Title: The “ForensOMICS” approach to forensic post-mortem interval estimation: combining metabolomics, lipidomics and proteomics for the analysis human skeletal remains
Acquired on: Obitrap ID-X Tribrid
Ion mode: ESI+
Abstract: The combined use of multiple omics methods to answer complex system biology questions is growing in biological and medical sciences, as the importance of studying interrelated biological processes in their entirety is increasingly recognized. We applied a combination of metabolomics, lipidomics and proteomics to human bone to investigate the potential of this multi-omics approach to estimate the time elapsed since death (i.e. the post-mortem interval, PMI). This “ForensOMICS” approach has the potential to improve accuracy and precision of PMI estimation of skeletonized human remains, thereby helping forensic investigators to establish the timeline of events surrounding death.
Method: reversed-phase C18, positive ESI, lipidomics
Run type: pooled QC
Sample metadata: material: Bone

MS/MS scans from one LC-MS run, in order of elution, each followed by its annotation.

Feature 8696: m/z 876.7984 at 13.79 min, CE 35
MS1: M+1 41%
strong (over 50%): m/z 577.5161 [C37H69O4+],603.5317 [C39H71O4+]
weak (up to 15%): m/z 95.0850 [C7H11+],589.5532 [C39H73O3+],165.0904 [C10H13O2+],133.0853,265.2520 [C18H33O+],121.1006 [C9H13+],575.5026,109.1007,97.1008,576.5046,605.5409,579.5269,430.3765,177.1118,602.5205,135.1162,166.0937,604.5372,111.1163,149.1320
Assignment: [M+NH4]+ of TG 52:2, C55H102O6 (rule-based lipid annotation). Only the total of carbons and double bonds is known.

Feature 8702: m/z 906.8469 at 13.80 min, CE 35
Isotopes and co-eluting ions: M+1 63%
strong (over 50%): m/z 605.5499 [C39H73O4+]
medium (15 to 50%): m/z 607.5654 [C39H75O4+]
weak (up to 15%): m/z 633.5811 [C41H77O4+],577.5179 [C37H69O4+],95.0852 [C7H11+],579.5340 [C37H71O4+],109.1009 [C8H13+],97.1009,265.2522,135.1165
Assignment: [M+NH4]+ of TG 54:1, C57H108O6 (rule-based lipid annotation).

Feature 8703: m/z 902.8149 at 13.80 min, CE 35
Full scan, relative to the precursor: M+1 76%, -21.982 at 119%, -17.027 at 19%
strong (over 50%): m/z 603.5327 [C39H71O4+]
weak (up to 15%): m/z 95.0850 [C7H11+],605.5474 [C39H73O4+],601.5173 [C39H69O4+],135.1164 [C10H15+],265.2516 [C18H33O+],133.0854,603.5878,121.1008,149.1319,109.1008,97.1008,107.0852,177.1116,93.0696,247.2415,588.5818,602.5249,451.4202
Assignment: Tentative composition C57H108NO6+.

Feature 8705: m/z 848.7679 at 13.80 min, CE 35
strong (over 50%): m/z 549.4865 [C35H65O4+],575.5011 [C37H67O4+],577.5173 [C37H69O4+]
medium (15 to 50%): m/z 603.5335 [C39H71O4+],551.5005 [C35H67O4+],95.0852 [C7H11+]
weak (up to 15%): m/z 133.0854,89.0594,576.5049,685.1860,109.1008 [C8H13+],186.0574,660.2706,195.2334,177.1114,121.1011 [C9H13+],97.1007 [C7H13+],394.3826,337.9362,214.9394,169.1723,135.1164 [C10H15+]
Assignment: triacylglycerol; TG 50:2; C53H98O6; [M+NH4]+.

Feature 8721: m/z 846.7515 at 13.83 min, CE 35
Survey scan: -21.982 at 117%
strong (over 50%): m/z 549.4878 [C35H65O4+],575.5029 [C37H67O4+],573.4866 [C37H65O4+],547.4710 [C35H63O4+]
medium (15 to 50%): m/z 581.4487,338.2679 [C20H36NO3+],615.8653,215.8877,552.4249 [C32H58NO6+],332.9919,253.2689,97.1009 [C7H13+],133.1024,159.9301,147.0621,97.0125 [CH5O5+]
Assignment: Composition C53H100NO6+; not identified further.

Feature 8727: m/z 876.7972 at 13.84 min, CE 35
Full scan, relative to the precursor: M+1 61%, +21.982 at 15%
strong (over 50%): m/z 577.5150 [C37H69O4+],603.5307 [C39H71O4+]
medium (15 to 50%): m/z 165.0901 [C10H13O2+]
weak (up to 15%): m/z 429.3709 [C29H49O2+],430.3735,577.5536 [C38H73O3+],95.0849 [C7H11+],97.1006 [C7H13+],166.0934,575.4987,265.2513 [C18H33O+],133.0851,563.5372 [C37H71O3+],589.5564,576.5020,121.1005,109.1007,135.1161,859.6264,591.5704,137.1321,570.1855
Assignment: Lipid: TG 52:2 (C55H102O6, [M+NH4]+). Sum composition; the individual chains are not resolved.

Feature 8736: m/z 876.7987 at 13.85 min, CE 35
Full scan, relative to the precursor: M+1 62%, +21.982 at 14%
strong (over 50%): m/z 578.5206,604.5366
medium (15 to 50%): m/z 577.5173 [C37H69O4+],603.5327 [C39H71O4+]
weak (up to 15%): m/z 95.0852 [C7H11+],265.2520 [C18H33O+],576.5057,109.1008 [C8H13+],135.1164 [C10H15+],121.1008 [C9H13+],97.1008,165.0906,266.2553,579.5279,575.5009,93.0695,247.2414,580.5306,123.1163,339.2885
Assignment: triacylglycerol; TG 52:2; C55H102O6; [M+NH4]+. Sum composition; the individual chains are not resolved.

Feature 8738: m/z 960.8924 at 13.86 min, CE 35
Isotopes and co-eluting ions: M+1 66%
strong (over 50%): m/z 661.6042,660.5999,663.6190
medium (15 to 50%): m/z 662.6154,602.5219,603.5261,605.5429,659.5938 [C43H79O4+],604.5366,632.5698 [C41H76O4+•]
weak (up to 15%): m/z 576.5049,631.5631 [C41H75O4+],633.5771 [C41H77O4+],943.7943,691.5262,625.1168,513.8124,169.1019,440.2433,135.1158 [C10H15+],372.0836,123.1160 [C9H15+]
Assignment: Level 3: TG 58:2 | C61H114O6 | [M+NH4]+. Sum composition; the individual chains are not resolved.

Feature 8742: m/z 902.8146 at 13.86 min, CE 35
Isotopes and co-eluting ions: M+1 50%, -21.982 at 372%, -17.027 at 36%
strong (over 50%): m/z 603.5325 [C39H71O4+]
weak (up to 15%): m/z 95.0851 [C7H11+],601.5175 [C39H69O4+],605.5475 [C39H73O4+],135.1162 [C10H15+],265.2513 [C18H33O+],109.1010 [C8H13+],121.1007 [C9H13+],97.1008 [C7H13+],133.0853,177.1116,339.2877,602.5189,93.0697,438.2082,149.1318,380.9188,194.2366,784.0004,647.2678,171.0361,192.0907
Assignment: Ion C57H108NO6+, likely [M+NH4]+ of C57H104O6; structure open.

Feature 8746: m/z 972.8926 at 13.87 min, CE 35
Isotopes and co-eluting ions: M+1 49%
strong (over 50%): m/z 673.6112 [C44H81O4+],603.5328 [C39H71O4+]
medium (15 to 50%): m/z 601.5173 [C39H69O4+],469.3814 [C35H49+],351.2882 [C22H39O3+],290.0536
weak (up to 15%): m/z 255.8312,173.1715,153.9983,110.9923 [CH3O6+],109.9979,109.0491 [C3H9O4+]
Assignment: [M+NH4]+ of TG 59:3, C62H114O6 (rule-based lipid annotation).

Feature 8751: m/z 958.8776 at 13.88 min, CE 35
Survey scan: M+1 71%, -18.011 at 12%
strong (over 50%): m/z 659.5966 [C43H79O4+],661.6121 [C43H81O4+],601.5181 [C39H69O4+]
weak (up to 15%): m/z 603.5336 [C39H71O4+],631.5647 [C41H75O4+],109.1008 [C8H13+],687.6282 [C45H83O4+],657.5817 [C43H77O4+],629.5501 [C41H73O4+],575.5034 [C37H67O4+],121.1007 [C9H13+],135.1164 [C10H15+],685.6118 [C45H81O4+],265.2521 [C18H33O+],263.2365 [C18H31O+],941.8485,97.1008,573.4875,123.1164,605.5505,111.1165,339.2880
Assignment: triacylglycerol; TG 58:3; C61H112O6; [M+NH4]+.

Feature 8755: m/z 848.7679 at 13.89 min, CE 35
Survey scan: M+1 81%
strong (over 50%): m/z 575.5021 [C37H67O4+],549.4865 [C35H65O4+]
medium (15 to 50%): m/z 577.5178 [C37H69O4+],186.0573,603.5315 [C39H71O4+],95.0854 [C7H11+]
weak (up to 15%): m/z 576.9587,109.1009 [C8H13+],135.1165 [C10H15+],133.0854,89.0594,612.6074 [C42H78NO+],412.4461,660.1874,551.5001 [C35H67O4+],772.5770,765.4327,367.9843,270.7783,97.1009 [C7H13+],160.8477,145.1031
Assignment: Level 3: TG 50:2 | C53H98O6 | [M+NH4]+. Sum composition; the individual chains are not resolved.

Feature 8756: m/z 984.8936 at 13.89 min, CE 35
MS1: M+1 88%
strong (over 50%): m/z 687.6268 [C45H83O4+],601.5181 [C39H69O4+],685.6111 [C45H81O4+]
medium (15 to 50%): m/z 599.5032 [C39H67O4+]
weak (up to 15%): m/z 109.1009 [C8H13+],266.7072,269.2010,145.0154,128.8547,124.0841,115.0705
Assignment: triacylglycerol; TG 60:4; C63H114O6; [M+NH4]+. Sum composition; the individual chains are not resolved.

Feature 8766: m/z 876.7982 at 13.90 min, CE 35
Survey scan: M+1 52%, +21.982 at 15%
strong (over 50%): m/z 577.5174 [C37H69O4+],603.5333 [C39H71O4+]
medium (15 to 50%): m/z 165.0906 [C10H13O2+]
weak (up to 15%): m/z 95.0852 [C7H11+],429.3727 [C29H49O2+],430.3762,265.2520 [C18H33O+],575.5015 [C37H67O4+],109.1008 [C8H13+],133.0854,605.5469 [C39H73O4+],591.5712 [C39H75O3+],166.0940,135.1164,97.1008,121.1008,576.5044,602.5199,563.5405,579.5715,123.1165,579.5248
Assignment: [M+NH4]+ of TG 52:2, C55H102O6 (rule-based lipid annotation).

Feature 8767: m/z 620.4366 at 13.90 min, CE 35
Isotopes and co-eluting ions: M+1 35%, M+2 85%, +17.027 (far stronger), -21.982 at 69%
strong (over 50%): m/z 620.4371 [precursor],603.4094 [C32H59O10+ loss of NH3],133.0855 [C6H13O3+],277.2155 [C18H29O2+],89.0594 [C4H9O2+]
medium (15 to 50%): m/z 177.1120 [C8H17O4+],233.1892 [C16H25O+],227.2002 [C14H27O2+],399.3359,239.1477 [C10H23O6+],136.1083,602.3328,123.1330
Assignment: Ion C32H62NO10+, likely [M+NH4]+ of C32H58O10; structure open.
Candidates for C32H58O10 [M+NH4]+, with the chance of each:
  Igepal CA, CC(C)(C)CC(C)(C)c1ccc(OCCOCCOCCOCCOCCOCCOCCOCCOCCO)cc1 0.29
  CCCCCCCCc1ccc(OCCOCCOCCOCCOCCOCCOCCOCCOCCO)cc1 0.17
  CCCCCCCCc1ccccc1OCCOCCOCCOCCOCCOCCOCCOCCOCCO 0.03
  other 0.51

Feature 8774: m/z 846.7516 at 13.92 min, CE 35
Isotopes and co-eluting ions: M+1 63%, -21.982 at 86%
strong (over 50%): m/z 547.4711 [C35H63O4+],575.5015 [C37H67O4+],549.4880 [C35H65O4+]
medium (15 to 50%): m/z 573.4874 [C37H65O4+],601.5182 [C39H69O4+],342.7938,139.9348,184.1440,95.0851 [C7H11+],109.1009 [C8H13+],108.1180
weak (up to 15%): m/z 94.9483,89.9257
Assignment: triacylglycerol; TG 50:3; C53H96O6; [M+NH4]+.

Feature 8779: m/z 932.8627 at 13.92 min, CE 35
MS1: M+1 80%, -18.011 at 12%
strong (over 50%): m/z 633.5806 [C41H77O4+],603.5335 [C39H71O4+]
medium (15 to 50%): m/z 631.5651 [C41H75O4+],605.5490 [C39H73O4+],635.5959 [C41H79O4+],659.5962 [C43H79O4+],575.5023 [C37H67O4+]
weak (up to 15%): m/z 95.0851 [C7H11+],109.1007 [C8H13+],661.6111 [C43H81O4+],265.2519 [C18H33O+],121.1007 [C9H13+],135.1163 [C10H15+],97.1008 [C7H13+],339.2893,149.1318,547.4712,123.1163,111.1165,577.5137,107.0851,369.3367
Assignment: Level 3: TG 56:2 | C59H110O6 | [M+NH4]+.

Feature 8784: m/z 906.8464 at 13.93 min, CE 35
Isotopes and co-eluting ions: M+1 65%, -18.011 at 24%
strong (over 50%): m/z 605.5495 [C39H73O4+],607.5648 [C39H75O4+]
weak (up to 15%): m/z 633.5805 [C41H77O4+],577.5182 [C37H69O4+],95.0851 [C7H11+],109.1007 [C8H13+],97.1008,121.1007,265.2520,123.1163
Assignment: [M+NH4]+ of TG 54:1, C57H108O6 (rule-based lipid annotation).

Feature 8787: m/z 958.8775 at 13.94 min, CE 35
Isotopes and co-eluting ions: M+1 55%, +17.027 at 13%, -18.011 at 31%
strong (over 50%): m/z 659.5969 [C43H79O4+],661.6119 [C43H81O4+],601.5177 [C39H69O4+]
weak (up to 15%): m/z 687.6286 [C45H83O4+],603.5343 [C39H71O4+],573.4859 [C37H65O4+],631.5637 [C41H75O4+],109.1008 [C8H13+],919.6155,646.8256,533.3134,506.7262,773.8677,547.8160,803.4681,941.8515 [C61H113O6+ loss of NH3],339.2914,954.4954,149.1319 [C11H17+],188.0391,111.1164 [C8H15+],150.0336
Assignment: Level 3: TG 58:3 | C61H112O6 | [M+NH4]+. Sum composition; the individual chains are not resolved.

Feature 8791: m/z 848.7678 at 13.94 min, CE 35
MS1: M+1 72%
strong (over 50%): m/z 549.4871 [C35H65O4+],575.5023 [C37H67O4+],577.5180 [C37H69O4+]
medium (15 to 50%): m/z 603.5341 [C39H71O4+],186.0575
weak (up to 15%): m/z 551.4980,95.0853 [C7H11+],133.0855,89.0594,241.2171,336.6786,336.6570,696.2603,121.1009 [C9H13+],376.8361,109.1006 [C8H13+],134.9449,177.1120,134.0925,164.0786,93.0698 [C7H9+],102.1408
Assignment: Lipid: TG 50:2 (C53H98O6, [M+NH4]+). Only the total of carbons and double bonds is known.
